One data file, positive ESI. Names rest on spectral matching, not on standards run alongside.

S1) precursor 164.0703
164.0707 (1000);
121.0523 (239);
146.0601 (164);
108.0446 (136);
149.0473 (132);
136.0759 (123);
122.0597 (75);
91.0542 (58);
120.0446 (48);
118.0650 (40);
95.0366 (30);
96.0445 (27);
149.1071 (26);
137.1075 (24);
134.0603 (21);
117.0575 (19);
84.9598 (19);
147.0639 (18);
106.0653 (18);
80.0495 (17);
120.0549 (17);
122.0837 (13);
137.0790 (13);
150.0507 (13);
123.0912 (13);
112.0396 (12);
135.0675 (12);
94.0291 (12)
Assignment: Likely formula C9H9NO2 ([M+H]+, ion C9H10NO2+). RT 468 s.
Peaks:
- 80.0495 C5H6N+ (loss of C4H4O2)
- 91.0542 C7H7+ (loss of C2H3NO2)
- 94.0291 C5H4NO+ (loss of C4H6O)
- 95.0366 C5H5NO+•
- 96.0445 C5H6NO+ (loss of C4H4O)
- 106.0653 C7H8N+ (loss of C2H2O2)
- 108.0446 C6H6NO+ (loss of C3H4O)
- 112.0396 C5H6NO2+ (loss of C4H4)
- 118.0650 C8H8N+ (loss of CH2O2)
- 120.0446 C7H6NO+ (loss of C2H4O)
- 121.0523 C7H7NO+•
- 122.0597 C7H8NO+ (loss of C2H2O)
- 134.0603 C8H8NO+ (loss of CH2O)
- 136.0759 C8H10NO+ (loss of CO)
- 146.0601 C9H8NO+ (loss of H2O)
- 149.0473 C8H7NO2+•
- 164.0707 C9H10NO2+ (precursor)

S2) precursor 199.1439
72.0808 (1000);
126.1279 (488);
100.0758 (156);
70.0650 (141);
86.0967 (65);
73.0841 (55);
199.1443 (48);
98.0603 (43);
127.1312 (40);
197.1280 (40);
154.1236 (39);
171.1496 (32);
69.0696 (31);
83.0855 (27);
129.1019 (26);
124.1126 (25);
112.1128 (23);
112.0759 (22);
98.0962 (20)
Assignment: Ion formula C10H19N2O2+; adduct and structure open. Likely class: Carboxylic acids and derivatives. RT 475 s.
Peaks:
- 70.0650 C4H8N+ (loss of C6H11NO2)
- 72.0808 C4H10N+ (loss of C6H9NO2)
- 86.0967 C5H12N+ (loss of C5H7NO2)
- 98.0603 C5H8NO+ (loss of C5H11NO)
- 100.0758 C5H10NO+ (loss of C5H9NO)
- 126.1279 C8H16N+ (loss of C2H3NO2)
- 199.1443 C10H19N2O2+ (precursor)

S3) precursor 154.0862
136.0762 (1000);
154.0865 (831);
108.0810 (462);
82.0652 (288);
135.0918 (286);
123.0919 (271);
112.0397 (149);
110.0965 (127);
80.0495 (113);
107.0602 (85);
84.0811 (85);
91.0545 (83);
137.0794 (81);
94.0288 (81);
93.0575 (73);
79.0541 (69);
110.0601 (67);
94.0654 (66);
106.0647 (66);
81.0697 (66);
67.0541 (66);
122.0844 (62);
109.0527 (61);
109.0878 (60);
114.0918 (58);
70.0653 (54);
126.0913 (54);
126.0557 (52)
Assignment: Likely formula C8H11NO2 ([M+H]+, ion C8H12NO2+). RT 423 s.
Peaks:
- 67.0541 C5H7+ (loss of C3H5NO2)
- 70.0653 C4H8N+ (loss of C4H4O2)
- 79.0541 C6H7+ (loss of C2H5NO2)
- 80.0495 C5H6N+ (loss of C3H6O2)
- 81.0697 C6H9+ (loss of C2H3NO2)
- 82.0652 C5H8N+ (loss of C3H4O2)
- 84.0811 C5H10N+ (loss of C3H2O2)
- 91.0545 C7H7+ (loss of CH5NO2)
- 94.0288 C5H4NO+ (loss of C3H8O)
- 94.0654 C6H8N+ (loss of C2H4O2)
- 106.0647 C7H8N+ (loss of CH4O2)
- 108.0810 C7H10N+ (loss of CH2O2)
- 110.0601 C6H8NO+ (loss of C2H4O)
- 110.0965 C7H12N+ (loss of CO2)
- 112.0397 C5H6NO2+ (loss of C3H6)
- 126.0557 C6H8NO2+ (loss of C2H4)
- 126.0913 C7H12NO+ (loss of CO)
- 136.0762 C8H10NO+ (loss of H2O)
- 154.0865 C8H12NO2+ (precursor)

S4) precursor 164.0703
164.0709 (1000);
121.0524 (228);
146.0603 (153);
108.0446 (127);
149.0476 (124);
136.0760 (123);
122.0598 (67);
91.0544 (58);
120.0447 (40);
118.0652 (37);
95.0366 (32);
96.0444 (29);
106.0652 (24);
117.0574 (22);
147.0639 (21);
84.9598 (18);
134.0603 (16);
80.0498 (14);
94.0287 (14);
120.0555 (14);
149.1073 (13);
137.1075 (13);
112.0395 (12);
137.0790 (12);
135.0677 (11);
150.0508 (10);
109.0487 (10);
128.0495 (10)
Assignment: Likely formula C9H9NO2 ([M+H]+, ion C9H10NO2+). RT 470 s.
Chance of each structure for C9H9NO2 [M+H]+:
- 0.18 3,4-dihydro-2H-quinolizine-1,6-dione, O=C1CCCn2c1cccc2=O
- 0.14 3-hydroxy-5-methyl-5,6-dihydrocyclopenta[b]pyridin-7-one, CC1CC(=O)c2ncc(O)cc21
- 0.68 none of these
Peaks:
- 80.0498 C5H6N+ (loss of C4H4O2)
- 91.0544 C7H7+ (loss of C2H3NO2)
- 94.0287 C5H4NO+ (loss of C4H6O)
- 95.0366 C5H5NO+•
- 96.0444 C5H6NO+ (loss of C4H4O)
- 106.0652 C7H8N+ (loss of C2H2O2)
- 108.0446 C6H6NO+ (loss of C3H4O)
- 112.0395 C5H6NO2+ (loss of C4H4)
- 118.0652 C8H8N+ (loss of CH2O2)
- 120.0447 C7H6NO+ (loss of C2H4O)
- 121.0524 C7H7NO+•
- 122.0598 C7H8NO+ (loss of C2H2O)
- 128.0495 C9H6N+ (loss of 2 H2O)
- 134.0603 C8H8NO+ (loss of CH2O)
- 136.0760 C8H10NO+ (loss of CO)
- 146.0603 C9H8NO+ (loss of H2O)
- 149.0476 C8H7NO2+•
- 164.0709 C9H10NO2+ (precursor)

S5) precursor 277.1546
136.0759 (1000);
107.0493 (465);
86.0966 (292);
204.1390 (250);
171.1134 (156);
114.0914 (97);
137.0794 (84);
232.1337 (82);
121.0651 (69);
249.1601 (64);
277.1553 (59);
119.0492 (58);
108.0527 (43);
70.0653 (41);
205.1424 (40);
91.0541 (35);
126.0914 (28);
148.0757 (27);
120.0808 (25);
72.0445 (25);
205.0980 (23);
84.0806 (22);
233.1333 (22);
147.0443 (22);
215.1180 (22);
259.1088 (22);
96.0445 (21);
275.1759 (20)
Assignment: [M+H]+, C15H20N2O3, CC(C)CC1NC(=O)C(Cc2ccc(O)cc2)NC1=O, Cyclo(Tyr-Leu) [level 2] Isomers are not excluded. Belongs to Organic acids and derivatives > Carboxylic acids and derivatives. RT 450 s.
Peaks:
- 72.0445 C3H6NO+
- 84.0806 C5H10N+ (loss of C10H11NO3)
- 86.0966 C5H12N+ (loss of C10H9NO3)
- 91.0541 C7H7+ (loss of C8H14N2O3)
- 107.0493 C7H7O+ (loss of C8H14N2O2)
- 114.0914 C6H12NO+ (loss of C9H9NO2)
- 119.0492 C8H7O+ (loss of C7H14N2O2)
- 121.0651 C8H9O+ (loss of C7H12N2O2)
- 126.0914 C7H12NO+ (loss of C8H9NO2)
- 136.0759 C8H10NO+ (loss of C7H11NO2)
- 147.0443 C9H7O2+ (loss of C6H14N2O)
- 148.0757 C9H10NO+ (loss of C6H11NO2)
- 171.1134 C8H15N2O2+ (loss of C7H6O)
- 204.1390 C13H18NO+ (loss of C2H3NO2)
- 232.1337 C14H18NO2+ (loss of CH3NO)
- 249.1601 C14H21N2O2+ (loss of CO)
- 277.1553 C15H21N2O3+ (precursor)

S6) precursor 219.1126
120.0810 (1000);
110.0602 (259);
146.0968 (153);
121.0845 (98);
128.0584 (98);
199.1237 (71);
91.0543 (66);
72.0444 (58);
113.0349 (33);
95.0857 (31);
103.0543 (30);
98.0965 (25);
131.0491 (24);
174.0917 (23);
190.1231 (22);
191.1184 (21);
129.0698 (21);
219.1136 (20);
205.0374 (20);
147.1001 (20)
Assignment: Likely formula C12H14N2O2 ([M+H]+, ion C12H15N2O2+). Likely class: Carboxylic acids and derivatives. RT 459 s.
Chance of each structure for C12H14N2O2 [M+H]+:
- 0.45 Cyclo(L-Phe-Ala), CC1NC(=O)C(Cc2ccccc2)NC1=O
- 0.55 none of these
Peaks:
- 72.0444 C3H6NO+ (loss of C9H9NO)
- 91.0543 C7H7+ (loss of C5H8N2O2)
- 110.0602 C6H8NO+ (loss of C6H7NO)
- 120.0810 C8H10N+ (loss of C4H5NO2)
- 146.0968 C10H12N+ (loss of C2H3NO2)
- 219.1136 C12H15N2O2+ (precursor)

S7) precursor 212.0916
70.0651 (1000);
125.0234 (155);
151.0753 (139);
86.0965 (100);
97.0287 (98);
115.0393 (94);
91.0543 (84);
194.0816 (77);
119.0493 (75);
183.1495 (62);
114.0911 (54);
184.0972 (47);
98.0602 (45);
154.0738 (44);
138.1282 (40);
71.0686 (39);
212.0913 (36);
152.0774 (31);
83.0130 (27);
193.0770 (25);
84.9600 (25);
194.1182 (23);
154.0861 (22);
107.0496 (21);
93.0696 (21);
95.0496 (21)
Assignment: Likely formula C10H13NO4 ([M+H]+, ion C10H14NO4+). RT 458 s.
Peaks:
- 70.0651 C4H8N+ (loss of C6H6O4)
- 91.0543 C7H7+ (loss of C3H7NO4)
- 97.0287 C5H5O2+ (loss of C5H9NO2)
- 98.0602 C5H8NO+ (loss of C5H6O3)
- 114.0911 C6H12NO+ (loss of C4H2O3)
- 115.0393 C5H7O3+ (loss of C5H7NO)
- 119.0493 C8H7O+ (loss of C2H7NO3)
- 125.0234 C6H5O3+ (loss of C4H9NO)
- 151.0753 C9H11O2+ (loss of CH3NO2)
- 184.0972 C9H14NO3+ (loss of CO)
- 194.0816 C10H12NO3+ (loss of H2O)
- 212.0913 C10H14NO4+ (precursor)

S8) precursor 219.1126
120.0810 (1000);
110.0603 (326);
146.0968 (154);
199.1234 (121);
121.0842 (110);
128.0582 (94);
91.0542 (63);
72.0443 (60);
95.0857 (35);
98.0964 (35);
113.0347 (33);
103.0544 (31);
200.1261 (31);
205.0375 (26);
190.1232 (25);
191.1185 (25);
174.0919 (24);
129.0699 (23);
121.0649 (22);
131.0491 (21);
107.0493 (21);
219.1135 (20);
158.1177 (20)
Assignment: Likely formula C12H14N2O2 ([M+H]+, ion C12H15N2O2+). Likely class: Carboxylic acids and derivatives. RT 458 s.
Chance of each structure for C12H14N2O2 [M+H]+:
- 0.26 Cyclo(L-Phe-Ala), CC1NC(=O)C(Cc2ccccc2)NC1=O
- 0.74 none of these
Peaks:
- 72.0443 C3H6NO+ (loss of C9H9NO)
- 91.0542 C7H7+ (loss of C5H8N2O2)
- 110.0603 C6H8NO+ (loss of C6H7NO)
- 120.0810 C8H10N+ (loss of C4H5NO2)
- 146.0968 C10H12N+ (loss of C2H3NO2)
- 219.1135 C12H15N2O2+ (precursor)

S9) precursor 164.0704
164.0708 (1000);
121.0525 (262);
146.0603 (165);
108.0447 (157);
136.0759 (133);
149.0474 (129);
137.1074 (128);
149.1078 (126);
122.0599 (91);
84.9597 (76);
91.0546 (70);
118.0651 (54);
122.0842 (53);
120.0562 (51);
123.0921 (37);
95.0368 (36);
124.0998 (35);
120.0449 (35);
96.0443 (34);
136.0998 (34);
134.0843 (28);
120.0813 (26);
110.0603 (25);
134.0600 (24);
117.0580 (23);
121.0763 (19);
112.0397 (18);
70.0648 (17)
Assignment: Likely formula C9H9NO2 ([M+H]+, ion C9H10NO2+). RT 466 s.
Peaks:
- 91.0546 C7H7+ (loss of C2H3NO2)
- 95.0368 C5H5NO+•
- 96.0443 C5H6NO+ (loss of C4H4O)
- 108.0447 C6H6NO+ (loss of C3H4O)
- 110.0603 C6H8NO+ (loss of C3H2O)
- 112.0397 C5H6NO2+ (loss of C4H4)
- 118.0651 C8H8N+ (loss of CH2O2)
- 120.0449 C7H6NO+ (loss of C2H4O)
- 120.0813 C8H10N+ (loss of CO2)
- 121.0525 C7H7NO+•
- 122.0599 C7H8NO+ (loss of C2H2O)
- 134.0600 C8H8NO+ (loss of CH2O)
- 136.0759 C8H10NO+ (loss of CO)
- 146.0603 C9H8NO+ (loss of H2O)
- 149.0474 C8H7NO2+•

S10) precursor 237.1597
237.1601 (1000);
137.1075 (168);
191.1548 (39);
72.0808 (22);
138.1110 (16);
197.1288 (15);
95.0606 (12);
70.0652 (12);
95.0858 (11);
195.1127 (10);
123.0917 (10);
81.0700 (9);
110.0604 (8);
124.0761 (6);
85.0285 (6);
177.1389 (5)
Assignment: Likely formula C13H20N2O2 ([M+H]+, ion C13H21N2O2+). RT 411 s.
Peaks:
- 70.0652 C4H8N+ (loss of C9H13NO2)
- 72.0808 C4H10N+ (loss of C9H11NO2)
- 81.0700 C6H9+ (loss of C7H12N2O2)
- 95.0606 C5H7N2+ (loss of C8H14O2)
- 95.0858 C7H11+ (loss of C6H10N2O2)
- 110.0604 C6H8NO+ (loss of C7H13NO)
- 123.0917 C7H11N2+ (loss of C6H10O2)
- 137.1075 C8H13N2+ (loss of C5H8O2)
- 191.1548 C12H19N2+ (loss of CH2O2)
- 195.1127 C10H15N2O2+ (loss of C3H6)
- 197.1288 C10H17N2O2+ (loss of C3H4)
- 237.1601 C13H21N2O2+ (precursor)

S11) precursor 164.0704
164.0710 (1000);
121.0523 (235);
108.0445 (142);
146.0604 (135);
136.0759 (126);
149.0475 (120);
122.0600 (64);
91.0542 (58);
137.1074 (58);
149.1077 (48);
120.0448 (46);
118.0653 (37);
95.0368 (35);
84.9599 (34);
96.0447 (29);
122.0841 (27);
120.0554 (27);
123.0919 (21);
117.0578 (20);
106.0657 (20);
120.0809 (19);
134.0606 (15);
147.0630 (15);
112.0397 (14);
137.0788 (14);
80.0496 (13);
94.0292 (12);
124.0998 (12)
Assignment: Likely formula C9H9NO2 ([M+H]+, ion C9H10NO2+). RT 467 s.
Chance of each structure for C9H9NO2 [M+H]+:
- 0.18 3,4-dihydro-2H-quinolizine-1,6-dione, O=C1CCCn2c1cccc2=O
- 0.14 3-hydroxy-5-methyl-5,6-dihydrocyclopenta[b]pyridin-7-one, CC1CC(=O)c2ncc(O)cc21
- 0.68 none of these
Peaks:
- 80.0496 C5H6N+ (loss of C4H4O2)
- 91.0542 C7H7+ (loss of C2H3NO2)
- 94.0292 C5H4NO+ (loss of C4H6O)
- 95.0368 C5H5NO+•
- 96.0447 C5H6NO+ (loss of C4H4O)
- 106.0657 C7H8N+ (loss of C2H2O2)
- 108.0445 C6H6NO+ (loss of C3H4O)
- 112.0397 C5H6NO2+ (loss of C4H4)
- 118.0653 C8H8N+ (loss of CH2O2)
- 120.0448 C7H6NO+ (loss of C2H4O)
- 120.0809 C8H10N+ (loss of CO2)
- 121.0523 C7H7NO+•
- 122.0600 C7H8NO+ (loss of C2H2O)
- 134.0606 C8H8NO+ (loss of CH2O)
- 136.0759 C8H10NO+ (loss of CO)
- 146.0604 C9H8NO+ (loss of H2O)
- 149.0475 C8H7NO2+•
- 164.0710 C9H10NO2+ (precursor)

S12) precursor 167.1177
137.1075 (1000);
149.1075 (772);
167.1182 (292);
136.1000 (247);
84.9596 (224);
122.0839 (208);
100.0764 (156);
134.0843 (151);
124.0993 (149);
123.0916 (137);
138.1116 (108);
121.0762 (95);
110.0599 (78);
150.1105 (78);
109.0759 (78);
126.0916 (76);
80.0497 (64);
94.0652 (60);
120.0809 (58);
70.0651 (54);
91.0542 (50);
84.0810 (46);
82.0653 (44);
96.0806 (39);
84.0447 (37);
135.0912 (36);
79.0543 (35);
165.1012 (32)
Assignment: Likely formula C9H14N2O ([M+H]+, ion C9H15N2O+). RT 461 s.
Chance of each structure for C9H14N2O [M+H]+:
- 0.18 2-(3,5,6-trimethylpyrazin-2-yl)ethanol, Cc1nc(C)c(CCO)nc1C
- 0.82 none of these
Peaks:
- 70.0651 C4H8N+ (loss of C5H7NO)
- 80.0497 C5H6N+ (loss of C4H9NO)
- 82.0653 C5H8N+ (loss of C4H7NO)
- 84.0810 C5H10N+ (loss of C4H5NO)
- 91.0542 C7H7+ (loss of C2H8N2O)
- 94.0652 C6H8N+ (loss of C3H7NO)
- 100.0764 C5H10NO+ (loss of C4H5N)
- 109.0759 C6H9N2+ (loss of C3H6O)
- 110.0599 C6H8NO+ (loss of C3H7N)
- 120.0809 C8H10N+ (loss of CH5NO)
- 121.0762 C7H9N2+ (loss of C2H6O)
- 122.0839 C7H10N2+•
- 123.0916 C7H11N2+ (loss of C2H4O)
- 126.0916 C7H12NO+ (loss of C2H3N)
- 134.0843 C8H10N2+•
- 136.1000 C8H12N2+•
- 137.1075 C8H13N2+ (loss of CH2O)
- 149.1075 C9H13N2+ (loss of H2O)
- 167.1182 C9H15N2O+ (precursor)

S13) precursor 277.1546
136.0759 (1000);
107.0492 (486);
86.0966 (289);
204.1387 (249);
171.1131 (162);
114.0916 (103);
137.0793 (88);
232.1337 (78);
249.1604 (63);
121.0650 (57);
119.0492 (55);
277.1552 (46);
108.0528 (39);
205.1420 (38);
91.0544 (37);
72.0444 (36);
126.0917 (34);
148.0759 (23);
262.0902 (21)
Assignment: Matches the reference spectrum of Cyclo(Tyr-Leu). Formula C15H20N2O3, ion [M+H]+, structure CC(C)CC1NC(=O)C(Cc2ccc(O)cc2)NC1=O. Isomers are not excluded. (Organic acids and derivatives > Carboxylic acids and derivatives). RT 454 s.
Peaks:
- 72.0444 C3H6NO+
- 86.0966 C5H12N+ (loss of C10H9NO3)
- 91.0544 C7H7+ (loss of C8H14N2O3)
- 107.0492 C7H7O+ (loss of C8H14N2O2)
- 114.0916 C6H12NO+ (loss of C9H9NO2)
- 119.0492 C8H7O+ (loss of C7H14N2O2)
- 121.0650 C8H9O+ (loss of C7H12N2O2)
- 126.0917 C7H12NO+ (loss of C8H9NO2)
- 136.0759 C8H10NO+ (loss of C7H11NO2)
- 148.0759 C9H10NO+ (loss of C6H11NO2)
- 171.1131 C8H15N2O2+ (loss of C7H6O)
- 204.1387 C13H18NO+ (loss of C2H3NO2)
- 232.1337 C14H18NO2+ (loss of CH3NO)
- 249.1604 C14H21N2O2+ (loss of CO)
- 277.1552 C15H21N2O3+ (precursor)

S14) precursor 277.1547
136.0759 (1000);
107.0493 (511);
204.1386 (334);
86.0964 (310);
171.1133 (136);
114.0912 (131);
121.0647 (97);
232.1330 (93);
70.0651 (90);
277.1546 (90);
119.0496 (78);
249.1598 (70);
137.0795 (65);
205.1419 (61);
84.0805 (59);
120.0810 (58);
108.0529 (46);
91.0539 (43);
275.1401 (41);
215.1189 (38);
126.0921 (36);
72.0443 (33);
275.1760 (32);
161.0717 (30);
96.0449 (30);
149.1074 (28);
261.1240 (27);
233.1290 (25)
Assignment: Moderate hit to Cyclo(Tyr-Leu), CC(C)CC1NC(=O)C(Cc2ccc(O)cc2)NC1=O; C15H20N2O3 as [M+H]+. The formula is firmer than the structure. Class: Organic acids and derivatives / Carboxylic acids and derivatives. RT 449 s.
Peaks:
- 72.0443 C3H6NO+
- 84.0805 C5H10N+ (loss of C10H11NO3)
- 86.0964 C5H12N+ (loss of C10H9NO3)
- 91.0539 C7H7+ (loss of C8H14N2O3)
- 107.0493 C7H7O+ (loss of C8H14N2O2)
- 114.0912 C6H12NO+ (loss of C9H9NO2)
- 119.0496 C8H7O+ (loss of C7H14N2O2)
- 121.0647 C8H9O+ (loss of C7H12N2O2)
- 126.0921 C7H12NO+ (loss of C8H9NO2)
- 136.0759 C8H10NO+ (loss of C7H11NO2)
- 171.1133 C8H15N2O2+ (loss of C7H6O)
- 204.1386 C13H18NO+ (loss of C2H3NO2)
- 232.1330 C14H18NO2+ (loss of CH3NO)
- 249.1598 C14H21N2O2+ (loss of CO)
- 277.1546 C15H21N2O3+ (precursor)

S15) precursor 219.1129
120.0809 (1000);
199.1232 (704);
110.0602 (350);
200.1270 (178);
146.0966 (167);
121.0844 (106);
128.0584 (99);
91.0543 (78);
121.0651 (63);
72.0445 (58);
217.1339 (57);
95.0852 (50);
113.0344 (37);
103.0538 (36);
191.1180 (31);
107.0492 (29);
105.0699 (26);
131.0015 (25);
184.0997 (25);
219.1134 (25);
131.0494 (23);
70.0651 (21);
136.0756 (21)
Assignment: Likely formula C12H14N2O2 ([M+H]+, ion C12H15N2O2+). Likely class: Carboxylic acids and derivatives. RT 454 s.
Chance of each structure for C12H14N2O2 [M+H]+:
- 0.26 Cyclo(L-Phe-Ala), CC1NC(=O)C(Cc2ccccc2)NC1=O
- 0.74 none of these
Peaks:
- 72.0445 C3H6NO+ (loss of C9H9NO)
- 91.0543 C7H7+ (loss of C5H8N2O2)
- 95.0852 C7H11+ (loss of C5H4N2O2)
- 110.0602 C6H8NO+ (loss of C6H7NO)
- 120.0809 C8H10N+ (loss of C4H5NO2)
- 121.0651 C8H9O+ (loss of C4H6N2O)
- 146.0966 C10H12N+ (loss of C2H3NO2)
- 219.1134 C12H15N2O2+ (precursor)

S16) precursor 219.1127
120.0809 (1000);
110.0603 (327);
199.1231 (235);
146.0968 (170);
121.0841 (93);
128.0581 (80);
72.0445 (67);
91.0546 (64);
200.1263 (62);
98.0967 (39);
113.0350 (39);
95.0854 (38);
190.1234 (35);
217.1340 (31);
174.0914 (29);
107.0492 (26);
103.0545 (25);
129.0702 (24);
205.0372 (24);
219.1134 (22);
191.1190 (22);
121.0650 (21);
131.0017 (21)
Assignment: Likely formula C12H14N2O2 ([M+H]+, ion C12H15N2O2+). Likely class: Carboxylic acids and derivatives. RT 456 s.
Chance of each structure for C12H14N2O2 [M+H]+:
- 0.26 Cyclo(L-Phe-Ala), CC1NC(=O)C(Cc2ccccc2)NC1=O
- 0.74 none of these
Peaks:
- 72.0445 C3H6NO+ (loss of C9H9NO)
- 91.0546 C7H7+ (loss of C5H8N2O2)
- 110.0603 C6H8NO+ (loss of C6H7NO)
- 120.0809 C8H10N+ (loss of C4H5NO2)
- 146.0968 C10H12N+ (loss of C2H3NO2)
- 219.1134 C12H15N2O2+ (precursor)

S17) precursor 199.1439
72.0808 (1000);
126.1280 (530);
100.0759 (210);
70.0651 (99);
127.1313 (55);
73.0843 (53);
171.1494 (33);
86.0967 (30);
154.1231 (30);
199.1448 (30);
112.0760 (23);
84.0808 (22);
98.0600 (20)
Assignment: Ion formula C10H19N2O2+; adduct and structure open. Likely class: Carboxylic acids and derivatives. RT 478 s.
Peaks:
- 70.0651 C4H8N+ (loss of C6H11NO2)
- 72.0808 C4H10N+ (loss of C6H9NO2)
- 100.0759 C5H10NO+ (loss of C5H9NO)
- 126.1280 C8H16N+ (loss of C2H3NO2)
- 199.1448 C10H19N2O2+ (precursor)

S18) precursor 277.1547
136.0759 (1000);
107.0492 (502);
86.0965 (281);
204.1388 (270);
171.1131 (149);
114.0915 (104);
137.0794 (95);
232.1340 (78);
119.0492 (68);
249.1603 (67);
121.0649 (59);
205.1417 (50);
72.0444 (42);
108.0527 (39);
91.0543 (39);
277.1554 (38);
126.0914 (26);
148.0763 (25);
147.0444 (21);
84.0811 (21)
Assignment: Cyclo(Tyr-Leu), C15H20N2O3, [M+H]+, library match (level 2). SMILES CC(C)CC1NC(=O)C(Cc2ccc(O)cc2)NC1=O No standard was run, so an isomer is possible. (Carboxylic acids and derivatives). RT 453 s.
Peaks:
- 72.0444 C3H6NO+
- 84.0811 C5H10N+ (loss of C10H11NO3)
- 86.0965 C5H12N+ (loss of C10H9NO3)
- 91.0543 C7H7+ (loss of C8H14N2O3)
- 107.0492 C7H7O+ (loss of C8H14N2O2)
- 114.0915 C6H12NO+ (loss of C9H9NO2)
- 119.0492 C8H7O+ (loss of C7H14N2O2)
- 121.0649 C8H9O+ (loss of C7H12N2O2)
- 126.0914 C7H12NO+ (loss of C8H9NO2)
- 136.0759 C8H10NO+ (loss of C7H11NO2)
- 147.0444 C9H7O2+ (loss of C6H14N2O)
- 148.0763 C9H10NO+ (loss of C6H11NO2)
- 171.1131 C8H15N2O2+ (loss of C7H6O)
- 204.1388 C13H18NO+ (loss of C2H3NO2)
- 232.1340 C14H18NO2+ (loss of CH3NO)
- 249.1603 C14H21N2O2+ (loss of CO)
- 277.1554 C15H21N2O3+ (precursor)

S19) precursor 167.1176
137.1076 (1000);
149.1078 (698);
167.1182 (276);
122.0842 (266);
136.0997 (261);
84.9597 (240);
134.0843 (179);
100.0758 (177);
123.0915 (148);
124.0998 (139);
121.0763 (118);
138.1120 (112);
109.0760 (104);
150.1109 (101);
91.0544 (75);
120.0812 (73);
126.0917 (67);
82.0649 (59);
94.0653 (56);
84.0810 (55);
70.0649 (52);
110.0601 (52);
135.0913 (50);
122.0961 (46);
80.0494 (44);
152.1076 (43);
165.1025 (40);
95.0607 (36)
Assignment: Likely formula C9H14N2O ([M+H]+, ion C9H15N2O+). RT 460 s.
Chance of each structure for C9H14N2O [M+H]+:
- 0.18 2-(3,5,6-trimethylpyrazin-2-yl)ethanol, Cc1nc(C)c(CCO)nc1C
- 0.82 none of these
Peaks:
- 70.0649 C4H8N+ (loss of C5H7NO)
- 80.0494 C5H6N+ (loss of C4H9NO)
- 82.0649 C5H8N+ (loss of C4H7NO)
- 84.0810 C5H10N+ (loss of C4H5NO)
- 91.0544 C7H7+ (loss of C2H8N2O)
- 94.0653 C6H8N+ (loss of C3H7NO)
- 100.0758 C5H10NO+ (loss of C4H5N)
- 109.0760 C6H9N2+ (loss of C3H6O)
- 110.0601 C6H8NO+ (loss of C3H7N)
- 120.0812 C8H10N+ (loss of CH5NO)
- 121.0763 C7H9N2+ (loss of C2H6O)
- 122.0842 C7H10N2+•
- 122.0961 C8H12N+ (loss of CH3NO)
- 123.0915 C7H11N2+ (loss of C2H4O)
- 126.0917 C7H12NO+ (loss of C2H3N)
- 134.0843 C8H10N2+•
- 135.0913 C8H11N2+ (loss of CH4O)
- 136.0997 C8H12N2+•
- 137.1076 C8H13N2+ (loss of CH2O)
- 149.1078 C9H13N2+ (loss of H2O)
- 167.1182 C9H15N2O+ (precursor)

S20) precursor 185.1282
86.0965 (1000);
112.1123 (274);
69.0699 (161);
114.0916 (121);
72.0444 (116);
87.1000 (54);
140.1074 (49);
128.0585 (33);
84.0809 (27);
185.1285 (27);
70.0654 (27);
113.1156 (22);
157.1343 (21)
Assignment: Likely formula C9H16N2O2 ([M+H]+, ion C9H17N2O2+). Likely class: Carboxylic acids and derivatives. RT 405 s.
Chance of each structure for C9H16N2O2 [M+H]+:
- 0.32 3-[(2S)-Butan-2-yl]-6-methylpiperazine-2,5-dione, CCC(C)C1NC(=O)C(C)NC1=O
- 0.07 3-methyl-6-(2-methylpropyl)piperazine-2,5-dione, CC(C)CC1NC(=O)C(C)NC1=O
- 0.61 none of these
Peaks:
- 69.0699 C5H9+ (loss of C4H8N2O2)
- 72.0444 C3H6NO+ (loss of C6H11NO)
- 86.0965 C5H12N+ (loss of C4H5NO2)
- 112.1123 C7H14N+ (loss of C2H3NO2)
- 114.0916 C6H12NO+ (loss of C3H5NO)
- 140.1074 C8H14NO+ (loss of CH3NO)
- 185.1285 C9H17N2O2+ (precursor)

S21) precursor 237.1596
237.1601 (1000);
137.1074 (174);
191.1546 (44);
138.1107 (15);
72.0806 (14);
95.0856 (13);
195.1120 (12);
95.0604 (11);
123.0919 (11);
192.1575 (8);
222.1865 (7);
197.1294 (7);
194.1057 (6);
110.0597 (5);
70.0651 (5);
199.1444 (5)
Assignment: Likely formula C13H20N2O2 ([M+H]+, ion C13H21N2O2+). RT 413 s.
Peaks:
- 72.0806 C4H10N+ (loss of C9H11NO2)
- 95.0604 C5H7N2+ (loss of C8H14O2)
- 95.0856 C7H11+ (loss of C6H10N2O2)
- 123.0919 C7H11N2+ (loss of C6H10O2)
- 137.1074 C8H13N2+ (loss of C5H8O2)
- 191.1546 C12H19N2+ (loss of CH2O2)
- 195.1120 C10H15N2O2+ (loss of C3H6)
- 237.1601 C13H21N2O2+ (precursor)

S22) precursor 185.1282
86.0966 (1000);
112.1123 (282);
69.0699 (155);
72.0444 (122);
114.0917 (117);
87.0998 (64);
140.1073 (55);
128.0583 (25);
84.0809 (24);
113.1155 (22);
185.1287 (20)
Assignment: Likely formula C9H16N2O2 ([M+H]+, ion C9H17N2O2+). Likely class: Carboxylic acids and derivatives. RT 407 s.
Chance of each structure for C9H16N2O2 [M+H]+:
- 0.32 3-[(2S)-Butan-2-yl]-6-methylpiperazine-2,5-dione, CCC(C)C1NC(=O)C(C)NC1=O
- 0.07 3-methyl-6-(2-methylpropyl)piperazine-2,5-dione, CC(C)CC1NC(=O)C(C)NC1=O
- 0.61 none of these
Peaks:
- 69.0699 C5H9+ (loss of C4H8N2O2)
- 72.0444 C3H6NO+ (loss of C6H11NO)
- 86.0966 C5H12N+ (loss of C4H5NO2)
- 112.1123 C7H14N+ (loss of C2H3NO2)
- 114.0917 C6H12NO+ (loss of C3H5NO)
- 140.1073 C8H14NO+ (loss of CH3NO)
- 185.1287 C9H17N2O2+ (precursor)

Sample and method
Mass spectrometer: maXis
Preparation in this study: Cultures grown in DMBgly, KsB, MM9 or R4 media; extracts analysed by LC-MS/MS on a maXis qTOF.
Run type: medium control
Medium: R4
Dataset: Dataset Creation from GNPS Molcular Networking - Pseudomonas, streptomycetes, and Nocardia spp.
Keywords: paired omics, Pseudomonas, Nocardia, Streptomycetes
Repository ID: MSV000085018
